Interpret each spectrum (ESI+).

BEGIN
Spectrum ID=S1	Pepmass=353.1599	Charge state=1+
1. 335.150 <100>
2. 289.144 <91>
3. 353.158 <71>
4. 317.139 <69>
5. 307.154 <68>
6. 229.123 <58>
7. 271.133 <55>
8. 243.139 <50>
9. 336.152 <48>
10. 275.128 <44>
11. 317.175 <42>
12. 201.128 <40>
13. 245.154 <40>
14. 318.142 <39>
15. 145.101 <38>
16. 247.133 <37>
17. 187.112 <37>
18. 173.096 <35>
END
Composition C18H25O7+; not identified further. Retention time: 363 s.
Peak formulas, by exact mass: 145.101 = C11H13+ | 173.096 = C12H13O+ | 187.112 = C13H15O+ | 201.128 = C14H17O+ | 229.123 = C15H17O2+ | 243.139 = C16H19O2+ | 245.154 = C16H21O2+ | 247.133 = C15H19O3+ | 271.133 = C17H19O3+ | 275.128 = C16H19O4+ | 289.144 = C17H21O4+ | 307.154 = C17H23O5+ | 317.139 = C18H21O5+ | 335.150 = C18H23O6+ | 353.158 = C18H25O7+ precursor

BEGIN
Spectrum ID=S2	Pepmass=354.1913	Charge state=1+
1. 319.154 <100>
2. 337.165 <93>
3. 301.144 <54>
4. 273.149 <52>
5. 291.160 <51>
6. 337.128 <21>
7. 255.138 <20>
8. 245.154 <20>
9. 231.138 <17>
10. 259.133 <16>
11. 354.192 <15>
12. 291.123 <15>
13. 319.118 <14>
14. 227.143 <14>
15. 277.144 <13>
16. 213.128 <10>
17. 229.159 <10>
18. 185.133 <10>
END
Likely formula C18H24O6 ([M+NH4]+, ion C18H28NO6+). Retention time: 362 s.
Peak formulas, by exact mass: 185.133 = C14H17+ | 213.128 = C15H17O+ | 227.143 = C16H19O+ | 229.159 = C16H21O+ | 231.138 = C15H19O2+ | 245.154 = C16H21O2+ | 255.138 = C17H19O2+ | 259.133 = C16H19O3+ | 273.149 = C17H21O3+ | 277.144 = C16H21O4+ | 291.123 = C16H19O5+ | 291.160 = C17H23O4+ | 301.144 = C18H21O4+ | 319.154 = C18H23O5+ | 337.165 = C18H25O6+ | 354.192 = C18H28NO6+ precursor

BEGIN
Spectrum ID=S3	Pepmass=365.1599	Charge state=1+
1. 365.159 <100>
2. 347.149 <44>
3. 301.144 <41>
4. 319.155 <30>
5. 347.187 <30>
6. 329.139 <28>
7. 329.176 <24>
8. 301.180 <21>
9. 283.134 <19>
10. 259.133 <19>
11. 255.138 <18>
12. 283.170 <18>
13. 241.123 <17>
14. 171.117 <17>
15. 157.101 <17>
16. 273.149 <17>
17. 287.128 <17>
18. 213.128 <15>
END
Composition C19H25O7+; not identified further. Retention time: 369 s.
Peak formulas, by exact mass: 157.101 = C12H13+ | 171.117 = C13H15+ | 213.128 = C15H17O+ | 241.123 = C16H17O2+ | 255.138 = C17H19O2+ | 259.133 = C16H19O3+ | 273.149 = C17H21O3+ | 283.134 = C18H19O3+ | 287.128 = C17H19O4+ | 301.144 = C18H21O4+ | 319.155 = C18H23O5+ | 329.139 = C19H21O5+ | 347.149 = C19H23O6+ | 365.159 = C19H25O7+ precursor

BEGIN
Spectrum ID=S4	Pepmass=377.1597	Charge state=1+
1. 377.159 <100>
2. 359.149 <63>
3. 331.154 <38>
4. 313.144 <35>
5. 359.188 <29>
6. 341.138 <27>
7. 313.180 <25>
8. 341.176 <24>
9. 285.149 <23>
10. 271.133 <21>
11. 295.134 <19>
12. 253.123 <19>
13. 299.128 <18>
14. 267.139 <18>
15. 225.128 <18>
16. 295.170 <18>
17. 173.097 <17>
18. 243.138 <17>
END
Composition C20H25O7+; not identified further. Retention time: 365 s.
Peak formulas, by exact mass: 173.097 = C12H13O+ | 225.128 = C16H17O+ | 243.138 = C16H19O2+ | 253.123 = C17H17O2+ | 267.139 = C18H19O2+ | 271.133 = C17H19O3+ | 285.149 = C18H21O3+ | 295.134 = C19H19O3+ | 299.128 = C18H19O4+ | 313.144 = C19H21O4+ | 331.154 = C19H23O5+ | 341.138 = C20H21O5+ | 359.149 = C20H23O6+ | 377.159 = C20H25O7+ precursor

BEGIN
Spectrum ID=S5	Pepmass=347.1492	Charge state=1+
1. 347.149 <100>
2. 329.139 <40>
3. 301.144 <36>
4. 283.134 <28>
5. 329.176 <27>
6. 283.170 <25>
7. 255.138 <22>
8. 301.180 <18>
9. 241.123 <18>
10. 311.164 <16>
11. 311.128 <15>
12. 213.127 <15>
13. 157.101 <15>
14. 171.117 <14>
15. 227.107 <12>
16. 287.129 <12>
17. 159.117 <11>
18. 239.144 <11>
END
Composition C19H23O6+; not identified further. Retention time: 368 s.
Peak formulas, by exact mass: 157.101 = C12H13+ | 159.117 = C12H15+ | 171.117 = C13H15+ | 213.127 = C15H17O+ | 227.107 = C15H15O2+ | 239.144 = C17H19O+ | 241.123 = C16H17O2+ | 255.138 = C17H19O2+ | 283.134 = C18H19O3+ | 287.129 = C17H19O4+ | 301.144 = C18H21O4+ | 311.128 = C19H19O4+ | 329.139 = C19H21O5+ | 347.149 = C19H23O6+ precursor

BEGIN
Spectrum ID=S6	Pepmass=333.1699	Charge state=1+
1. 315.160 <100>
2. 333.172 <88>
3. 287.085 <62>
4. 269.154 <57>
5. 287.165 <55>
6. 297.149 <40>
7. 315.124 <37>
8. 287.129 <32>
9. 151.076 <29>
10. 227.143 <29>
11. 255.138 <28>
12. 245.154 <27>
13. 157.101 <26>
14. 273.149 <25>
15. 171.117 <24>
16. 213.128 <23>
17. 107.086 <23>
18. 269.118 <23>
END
Composition C19H25O5+; not identified further. Retention time: 365 s.
Peak formulas, by exact mass: 107.086 = C8H11+ | 151.076 = C9H11O2+ | 157.101 = C12H13+ | 171.117 = C13H15+ | 213.128 = C15H17O+ | 227.143 = C16H19O+ | 245.154 = C16H21O2+ | 255.138 = C17H19O2+ | 269.118 = C17H17O3+ | 269.154 = C18H21O2+ | 273.149 = C17H21O3+ | 287.165 = C18H23O3+ | 297.149 = C19H21O3+ | 315.160 = C19H23O4+ | 333.172 = C19H25O5+ precursor

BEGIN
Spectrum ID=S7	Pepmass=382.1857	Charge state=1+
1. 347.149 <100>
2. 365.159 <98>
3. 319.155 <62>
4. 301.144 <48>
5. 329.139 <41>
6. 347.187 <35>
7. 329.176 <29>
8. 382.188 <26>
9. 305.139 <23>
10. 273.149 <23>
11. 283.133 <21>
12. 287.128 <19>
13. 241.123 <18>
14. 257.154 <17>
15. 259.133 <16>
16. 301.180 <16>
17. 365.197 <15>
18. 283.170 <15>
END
Likely formula C19H24O7 ([M+NH4]+, ion C19H28NO7+). Retention time: 368 s.
Peak formulas, by exact mass: 241.123 = C16H17O2+ | 257.154 = C17H21O2+ | 259.133 = C16H19O3+ | 273.149 = C17H21O3+ | 283.133 = C18H19O3+ | 287.128 = C17H19O4+ | 301.144 = C18H21O4+ | 305.139 = C17H21O5+ | 319.155 = C18H23O5+ | 329.139 = C19H21O5+ | 347.149 = C19H23O6+ | 365.159 = C19H25O7+ | 382.188 = C19H28NO7+ precursor

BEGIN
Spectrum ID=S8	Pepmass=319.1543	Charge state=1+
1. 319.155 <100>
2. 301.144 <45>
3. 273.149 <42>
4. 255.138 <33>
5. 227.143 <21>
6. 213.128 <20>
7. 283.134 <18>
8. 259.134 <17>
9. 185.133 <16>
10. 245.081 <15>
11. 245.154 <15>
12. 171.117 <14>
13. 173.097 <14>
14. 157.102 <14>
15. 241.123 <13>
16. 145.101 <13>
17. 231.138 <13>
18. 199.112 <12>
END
Composition C18H23O5+; not identified further. Possibly formed in the source. Retention time: 365 s.
Peak formulas, by exact mass: 145.101 = C11H13+ | 157.102 = C12H13+ | 171.117 = C13H15+ | 173.097 = C12H13O+ | 185.133 = C14H17+ | 199.112 = C14H15O+ | 213.128 = C15H17O+ | 227.143 = C16H19O+ | 231.138 = C15H19O2+ | 241.123 = C16H17O2+ | 245.081 = C14H13O4+ | 245.154 = C16H21O2+ | 255.138 = C17H19O2+ | 259.134 = C16H19O3+ | 273.149 = C17H21O3+ | 283.134 = C18H19O3+ | 301.144 = C18H21O4+ | 319.155 = C18H23O5+ precursor

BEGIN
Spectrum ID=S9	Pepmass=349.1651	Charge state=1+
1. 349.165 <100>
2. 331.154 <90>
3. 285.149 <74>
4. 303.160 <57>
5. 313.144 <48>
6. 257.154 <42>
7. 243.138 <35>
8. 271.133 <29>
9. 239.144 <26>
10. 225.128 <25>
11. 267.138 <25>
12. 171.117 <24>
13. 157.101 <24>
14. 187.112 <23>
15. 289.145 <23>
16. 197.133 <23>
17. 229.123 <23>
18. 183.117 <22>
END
Composition C19H25O6+; not identified further. Retention time: 361 s.
Peak formulas, by exact mass: 157.101 = C12H13+ | 171.117 = C13H15+ | 183.117 = C14H15+ | 187.112 = C13H15O+ | 197.133 = C15H17+ | 225.128 = C16H17O+ | 229.123 = C15H17O2+ | 239.144 = C17H19O+ | 243.138 = C16H19O2+ | 257.154 = C17H21O2+ | 267.138 = C18H19O2+ | 271.133 = C17H19O3+ | 285.149 = C18H21O3+ | 303.160 = C18H23O4+ | 313.144 = C19H21O4+ | 331.154 = C19H23O5+ | 349.165 = C19H25O6+ precursor

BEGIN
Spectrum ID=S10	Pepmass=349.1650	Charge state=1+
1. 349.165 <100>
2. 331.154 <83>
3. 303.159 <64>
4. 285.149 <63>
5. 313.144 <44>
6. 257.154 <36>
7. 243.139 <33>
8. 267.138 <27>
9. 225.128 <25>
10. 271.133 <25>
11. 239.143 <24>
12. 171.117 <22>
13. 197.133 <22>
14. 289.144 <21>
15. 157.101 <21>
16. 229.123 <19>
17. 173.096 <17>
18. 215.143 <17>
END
Composition C19H25O6+; not identified further. Retention time: 368 s.
Peak formulas, by exact mass: 157.101 = C12H13+ | 171.117 = C13H15+ | 173.096 = C12H13O+ | 197.133 = C15H17+ | 215.143 = C15H19O+ | 225.128 = C16H17O+ | 229.123 = C15H17O2+ | 239.143 = C17H19O+ | 243.139 = C16H19O2+ | 257.154 = C17H21O2+ | 267.138 = C18H19O2+ | 271.133 = C17H19O3+ | 285.149 = C18H21O3+ | 289.144 = C17H21O4+ | 303.159 = C18H23O4+ | 313.144 = C19H21O4+ | 331.154 = C19H23O5+ | 349.165 = C19H25O6+ precursor

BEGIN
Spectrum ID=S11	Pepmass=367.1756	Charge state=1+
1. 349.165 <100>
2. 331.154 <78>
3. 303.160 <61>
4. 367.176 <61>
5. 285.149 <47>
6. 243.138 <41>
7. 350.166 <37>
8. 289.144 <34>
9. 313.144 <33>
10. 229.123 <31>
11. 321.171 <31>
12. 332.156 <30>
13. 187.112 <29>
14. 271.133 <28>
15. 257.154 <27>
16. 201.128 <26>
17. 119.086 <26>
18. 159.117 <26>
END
Composition C19H27O7+; not identified further. Retention time: 363 s.
Peak formulas, by exact mass: 119.086 = C9H11+ | 159.117 = C12H15+ | 187.112 = C13H15O+ | 201.128 = C14H17O+ | 229.123 = C15H17O2+ | 243.138 = C16H19O2+ | 257.154 = C17H21O2+ | 271.133 = C17H19O3+ | 285.149 = C18H21O3+ | 289.144 = C17H21O4+ | 303.160 = C18H23O4+ | 313.144 = C19H21O4+ | 321.171 = C18H25O5+ | 331.154 = C19H23O5+ | 349.165 = C19H25O6+ | 367.176 = C19H27O7+ precursor

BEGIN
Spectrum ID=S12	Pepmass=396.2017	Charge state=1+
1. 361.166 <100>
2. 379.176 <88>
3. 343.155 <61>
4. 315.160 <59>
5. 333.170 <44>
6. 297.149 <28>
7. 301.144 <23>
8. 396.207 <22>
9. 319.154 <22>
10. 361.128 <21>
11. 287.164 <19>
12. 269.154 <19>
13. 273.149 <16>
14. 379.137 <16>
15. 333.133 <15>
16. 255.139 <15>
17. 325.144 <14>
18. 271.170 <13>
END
Likely formula C20H26O7 ([M+NH4]+, ion C20H30NO7+). Retention time: 368 s.
Peak formulas, by exact mass: 255.139 = C17H19O2+ | 269.154 = C18H21O2+ | 271.170 = C18H23O2+ | 273.149 = C17H21O3+ | 287.164 = C18H23O3+ | 297.149 = C19H21O3+ | 301.144 = C18H21O4+ | 315.160 = C19H23O4+ | 319.154 = C18H23O5+ | 325.144 = C20H21O4+ | 333.133 = C18H21O6+ | 333.170 = C19H25O5+ | 343.155 = C20H23O5+ | 361.166 = C20H25O6+ | 379.176 = C20H27O7+

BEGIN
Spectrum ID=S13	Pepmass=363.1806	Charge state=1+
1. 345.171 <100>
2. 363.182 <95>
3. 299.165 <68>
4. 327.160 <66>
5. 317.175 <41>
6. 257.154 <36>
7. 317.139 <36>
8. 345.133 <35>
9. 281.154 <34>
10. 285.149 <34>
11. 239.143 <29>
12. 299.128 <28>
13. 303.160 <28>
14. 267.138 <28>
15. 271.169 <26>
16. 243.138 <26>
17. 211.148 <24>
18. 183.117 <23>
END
Likely formula C20H26O6 ([M+H]+, ion C20H27O6+). Retention time: 364 s.
Peak formulas, by exact mass: 183.117 = C14H15+ | 211.148 = C16H19+ | 239.143 = C17H19O+ | 243.138 = C16H19O2+ | 257.154 = C17H21O2+ | 267.138 = C18H19O2+ | 271.169 = C18H23O2+ | 281.154 = C19H21O2+ | 285.149 = C18H21O3+ | 299.128 = C18H19O4+ | 299.165 = C19H23O3+ | 303.160 = C18H23O4+ | 317.139 = C18H21O5+ | 317.175 = C19H25O4+ | 327.160 = C20H23O4+ | 345.171 = C20H25O5+ | 363.182 = C20H27O6+ precursor

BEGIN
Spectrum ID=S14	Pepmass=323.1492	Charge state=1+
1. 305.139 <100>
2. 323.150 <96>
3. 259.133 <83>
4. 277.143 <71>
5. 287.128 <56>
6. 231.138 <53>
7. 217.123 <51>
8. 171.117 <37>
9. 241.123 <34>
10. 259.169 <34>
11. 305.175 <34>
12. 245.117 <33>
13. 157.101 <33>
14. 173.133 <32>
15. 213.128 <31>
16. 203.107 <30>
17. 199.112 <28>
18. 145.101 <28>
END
Likely formula C17H22O6 ([M+H]+, ion C17H23O6+). Retention time: 368 s.
Ranked candidates for C17H22O6 [M+H]+: 15% CC1CCC23C4C(=O)OC2(OC2OC(=O)C4C2(C)C3(C)C)C1O | 7% CC(C)(C)C12CC3OC(=O)C4(CCCC34C13COC(=O)C3O)O2 | 78% none of these
Peak formulas, by exact mass: 145.101 = C11H13+ | 157.101 = C12H13+ | 171.117 = C13H15+ | 173.133 = C13H17+ | 199.112 = C14H15O+ | 203.107 = C13H15O2+ | 213.128 = C15H17O+ | 217.123 = C14H17O2+ | 231.138 = C15H19O2+ | 241.123 = C16H17O2+ | 245.117 = C15H17O3+ | 259.133 = C16H19O3+ | 277.143 = C16H21O4+ | 287.128 = C17H19O4+ | 305.139 = C17H21O5+ | 323.150 = C17H23O6+ precursor

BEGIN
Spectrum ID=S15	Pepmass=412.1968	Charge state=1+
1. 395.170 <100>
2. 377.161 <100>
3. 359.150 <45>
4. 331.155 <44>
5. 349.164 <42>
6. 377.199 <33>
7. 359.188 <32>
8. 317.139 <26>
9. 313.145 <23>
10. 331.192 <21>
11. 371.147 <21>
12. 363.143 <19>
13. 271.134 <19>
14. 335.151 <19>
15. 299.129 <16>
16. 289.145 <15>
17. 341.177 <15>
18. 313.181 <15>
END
Likely formula C20H26O8 ([M+NH4]+, ion C20H30NO8+). Retention time: 366 s.
Peak formulas, by exact mass: 299.129 = C18H19O4+ | 317.139 = C18H21O5+ | 331.155 = C19H23O5+ | 349.164 = C19H25O6+ | 359.150 = C20H23O6+ | 363.143 = C19H23O7+ | 377.161 = C20H25O7+ | 395.170 = C20H27O8+

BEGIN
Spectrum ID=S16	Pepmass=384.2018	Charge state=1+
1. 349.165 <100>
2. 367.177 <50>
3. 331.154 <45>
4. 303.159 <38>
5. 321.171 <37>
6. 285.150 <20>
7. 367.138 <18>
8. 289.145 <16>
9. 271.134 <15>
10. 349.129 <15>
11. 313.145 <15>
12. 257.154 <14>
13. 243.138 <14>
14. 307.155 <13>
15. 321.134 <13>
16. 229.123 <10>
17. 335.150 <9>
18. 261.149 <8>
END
Likely formula C19H26O7 ([M+NH4]+, ion C19H30NO7+). Retention time: 367 s.
Peak formulas, by exact mass: 243.138 = C16H19O2+ | 257.154 = C17H21O2+ | 261.149 = C16H21O3+ | 271.134 = C17H19O3+ | 303.159 = C18H23O4+ | 313.145 = C19H21O4+ | 321.134 = C17H21O6+ | 331.154 = C19H23O5+ | 349.165 = C19H25O6+

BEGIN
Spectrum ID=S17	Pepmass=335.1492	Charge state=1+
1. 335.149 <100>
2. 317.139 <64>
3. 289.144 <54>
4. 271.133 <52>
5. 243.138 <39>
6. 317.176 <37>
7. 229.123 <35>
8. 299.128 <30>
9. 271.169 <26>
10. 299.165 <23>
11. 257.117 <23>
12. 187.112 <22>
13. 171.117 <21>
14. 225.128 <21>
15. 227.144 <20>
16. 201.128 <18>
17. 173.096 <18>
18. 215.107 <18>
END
Composition C18H23O6+; not identified further. Retention time: 367 s.
Peak formulas, by exact mass: 171.117 = C13H15+ | 173.096 = C12H13O+ | 187.112 = C13H15O+ | 201.128 = C14H17O+ | 215.107 = C14H15O2+ | 225.128 = C16H17O+ | 227.144 = C16H19O+ | 229.123 = C15H17O2+ | 243.138 = C16H19O2+ | 257.117 = C16H17O3+ | 271.133 = C17H19O3+ | 289.144 = C17H21O4+ | 299.128 = C18H19O4+ | 317.139 = C18H21O5+ | 335.149 = C18H23O6+ precursor

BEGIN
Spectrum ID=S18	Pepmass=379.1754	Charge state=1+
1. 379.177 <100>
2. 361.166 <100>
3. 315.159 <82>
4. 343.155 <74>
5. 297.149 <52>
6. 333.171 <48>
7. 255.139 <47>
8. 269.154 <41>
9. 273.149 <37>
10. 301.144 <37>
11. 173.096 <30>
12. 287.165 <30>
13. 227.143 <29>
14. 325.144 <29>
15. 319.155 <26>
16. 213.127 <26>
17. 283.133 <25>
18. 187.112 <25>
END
Composition C20H27O7+; not identified further. Retention time: 365 s.
Peak formulas, by exact mass: 173.096 = C12H13O+ | 187.112 = C13H15O+ | 213.127 = C15H17O+ | 227.143 = C16H19O+ | 255.139 = C17H19O2+ | 269.154 = C18H21O2+ | 273.149 = C17H21O3+ | 283.133 = C18H19O3+ | 287.165 = C18H23O3+ | 297.149 = C19H21O3+ | 301.144 = C18H21O4+ | 315.159 = C19H23O4+ | 319.155 = C18H23O5+ | 325.144 = C20H21O4+ | 333.171 = C19H25O5+ | 343.155 = C20H23O5+ | 361.166 = C20H25O6+ | 379.177 = C20H27O7+ precursor

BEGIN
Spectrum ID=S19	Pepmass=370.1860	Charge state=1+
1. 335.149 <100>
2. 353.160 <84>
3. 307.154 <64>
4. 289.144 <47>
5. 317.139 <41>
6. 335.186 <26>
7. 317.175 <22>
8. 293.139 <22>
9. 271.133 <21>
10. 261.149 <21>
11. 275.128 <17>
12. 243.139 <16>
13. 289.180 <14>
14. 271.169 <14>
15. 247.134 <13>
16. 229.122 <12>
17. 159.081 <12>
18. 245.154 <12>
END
Likely formula C18H24O7 ([M+NH4]+, ion C18H28NO7+). Retention time: 366 s.
Peak formulas, by exact mass: 159.081 = C11H11O+ | 229.122 = C15H17O2+ | 243.139 = C16H19O2+ | 245.154 = C16H21O2+ | 247.134 = C15H19O3+ | 261.149 = C16H21O3+ | 271.133 = C17H19O3+ | 275.128 = C16H19O4+ | 289.144 = C17H21O4+ | 293.139 = C16H21O5+ | 307.154 = C17H23O5+ | 317.139 = C18H21O5+ | 335.149 = C18H23O6+ | 353.160 = C18H25O7+

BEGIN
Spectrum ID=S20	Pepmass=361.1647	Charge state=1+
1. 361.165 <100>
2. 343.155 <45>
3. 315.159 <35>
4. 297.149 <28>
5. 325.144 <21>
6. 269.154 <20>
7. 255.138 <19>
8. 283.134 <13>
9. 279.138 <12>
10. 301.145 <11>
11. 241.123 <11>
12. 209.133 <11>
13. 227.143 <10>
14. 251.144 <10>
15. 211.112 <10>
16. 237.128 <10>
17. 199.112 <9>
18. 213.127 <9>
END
Composition C20H25O6+; not identified further. Retention time: 364 s.
Peak formulas, by exact mass: 199.112 = C14H15O+ | 209.133 = C16H17+ | 211.112 = C15H15O+ | 213.127 = C15H17O+ | 227.143 = C16H19O+ | 237.128 = C17H17O+ | 241.123 = C16H17O2+ | 251.144 = C18H19O+ | 255.138 = C17H19O2+ | 269.154 = C18H21O2+ | 279.138 = C19H19O2+ | 283.134 = C18H19O3+ | 297.149 = C19H21O3+ | 301.145 = C18H21O4+ | 315.159 = C19H23O4+ | 325.144 = C20H21O4+ | 343.155 = C20H23O5+ | 361.165 = C20H25O6+ precursor

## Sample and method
Source given for the study: environmental samples
Instrument: Q Exactive
Material: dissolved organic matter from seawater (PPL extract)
Extract: solid phase extraction (PPL), methanol
Method: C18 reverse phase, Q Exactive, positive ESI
Dataset: Lab ETNP 2017 and 2018
